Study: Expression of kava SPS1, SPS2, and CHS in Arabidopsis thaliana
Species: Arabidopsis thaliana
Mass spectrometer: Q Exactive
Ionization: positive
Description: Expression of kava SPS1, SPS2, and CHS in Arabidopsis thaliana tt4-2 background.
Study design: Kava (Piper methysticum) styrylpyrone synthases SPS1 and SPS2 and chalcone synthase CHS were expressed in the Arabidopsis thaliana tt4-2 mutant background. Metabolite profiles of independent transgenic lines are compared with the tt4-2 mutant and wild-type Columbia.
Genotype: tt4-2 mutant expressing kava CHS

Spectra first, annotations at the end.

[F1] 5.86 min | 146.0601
55.0545=9; 61.0109=13
65.0058=6; 70.0651=4
75.0263=4; 81.0335=4 C5H5O+ (loss of C4H3N)
82.0652=14; 87.0264=14
89.0422=3; 91.0545=3
98.0601=10; 100.0757=2
101.0420=12; 118.0652=100 C8H8N+ (loss of CO)
128.0704=2; 129.0371=4
146.0602=65 C9H8NO+ precursor
[F2] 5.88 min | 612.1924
89.0233=4; 219.0820=4
231.0652=100 C13H11O4+; 237.0904=4
247.0578=13; 263.0690=3
265.0865=10 C17H13O3+; 271.0965=10 C16H15O4+
275.0549=74 C14H11O6+; 289.0706=9 C15H13O6+
291.0654=2; 293.0811=10 C18H13O4+
297.1118=4; 299.0912=20 C17H15O5+
309.0757=4 C18H13O5+; 316.0943=5
319.0591=3; 323.0909=3
325.1071=51 C19H17O5+; 330.1100=10 C18H18O6+•
331.1176=41 C18H19O6+; 337.0710=10
342.1098=35 C19H18O6+•; 351.0864=18
357.1333=20 C20H21O6+; 368.0899=7
369.0959=5; 383.1126=85 C21H19O7+
401.1231=11 C21H21O8+; 411.1080=5
429.1186=7 C22H21O9+
[F3] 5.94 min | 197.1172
71.0128=39 C3H3O2+; 83.0855=8 C6H11+
85.1012=6 C6H13+; 97.0647=2
107.0855=11 C8H11+ (loss of C3H6O3); 109.1012=26 C8H13+ (loss of C3H4O3)
111.0805=4 C7H11O+ (loss of C4H6O2); 125.0961=16 C8H13O+ (loss of C3H4O2)
127.1117=4 C8H15O+ (loss of C3H2O2); 137.0961=2
139.0753=6 C8H11O2+ (loss of C3H6O); 153.0905=2
155.1066=100 C9H15O2+ (loss of C2H2O); 179.1070=2
197.1172=36 C11H17O3+ precursor
[F4] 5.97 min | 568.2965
69.0700=28 C5H9+; 79.0542=8 C6H7+
81.0699=27 C6H9+; 93.0699=12 C7H9+
95.0492=7 C6H7O+; 95.0855=9 C7H11+
97.0284=11 C5H5O2+; 97.0648=13 C6H9O+
107.0856=11 C8H11+; 109.0648=14 C7H9O+
109.1011=7 C8H13+; 119.0857=10 C9H11+
121.1012=7 C9H13+; 123.0804=9 C8H11O+
129.0546=24 C6H9O3+; 135.0805=13 C9H11O+
137.0962=20 C9H13O+; 143.0703=32 C7H11O3+
147.0805=12 C10H11O+; 149.0962=12 C10H13O+
151.0754=7 C9H11O2+; 153.0911=7 C9H13O2+
155.1066=11 C9H15O2+; 165.0909=15 C10H13O2+
172.1094=9; 193.0862=9 C11H13O3+
201.1119=10 C10H17O4+; 211.0965=25 C11H15O4+
217.1588=11 C15H21O+; 245.1535=49 C16H21O2+
263.1643=20 C16H23O3+; 267.1227=12 C14H19O5+
285.1331=25 C14H21O6+; 319.1910=7
337.2010=38; 371.2064=100 C19H31O7+
[F5] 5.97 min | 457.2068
69.0336=5 C4H5O+; 69.0700=3
71.0492=2; 81.0699=3
83.0492=7 C5H7O+; 85.0284=6 C4H5O2+
85.0648=2; 95.0855=14 C7H11+
97.0286=3; 97.0646=3
99.0804=5 C6H11O+; 105.0182=4
107.0855=17 C8H11+; 109.0286=3
109.0648=12 C7H9O+; 109.1012=16 C8H13+
121.1012=14 C9H13+; 123.0802=3
125.0961=14 C8H13O+; 127.0389=7 C6H7O3+
133.1012=50 C10H13+; 135.0804=17 C9H11O+
135.1167=4 C10H15+; 137.0961=31 C9H13O+
139.1116=6 C9H15O+; 145.0493=3
147.1168=10 C11H15+; 149.0961=8 C10H13O+
149.1325=20 C11H17+; 151.1118=54 C10H15O+
153.0910=3; 163.1481=16 C12H19+
165.1274=2; 173.1324=22 C13H17+
191.1430=100 C13H19O+; 209.1535=31 C13H21O2+

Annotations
F1 (146.0601): Ion formula C9H8NO+; adduct and structure open.
F2 (612.1924): C27H34NO15+; most likely C27H30O15 as [M+NH4]+. No structure assigned.
F3 (197.1172): Ion formula C11H17O3+; adduct and structure open. Confidence 1.00.
F4 (568.2965): C25H46NO13+; most likely C25H42O13 as [M+NH4]+. No structure assigned. Confidence 0.98.
F5 (457.2068): Ion formula C22H33O10+; adduct and structure open. Confidence 1.00.
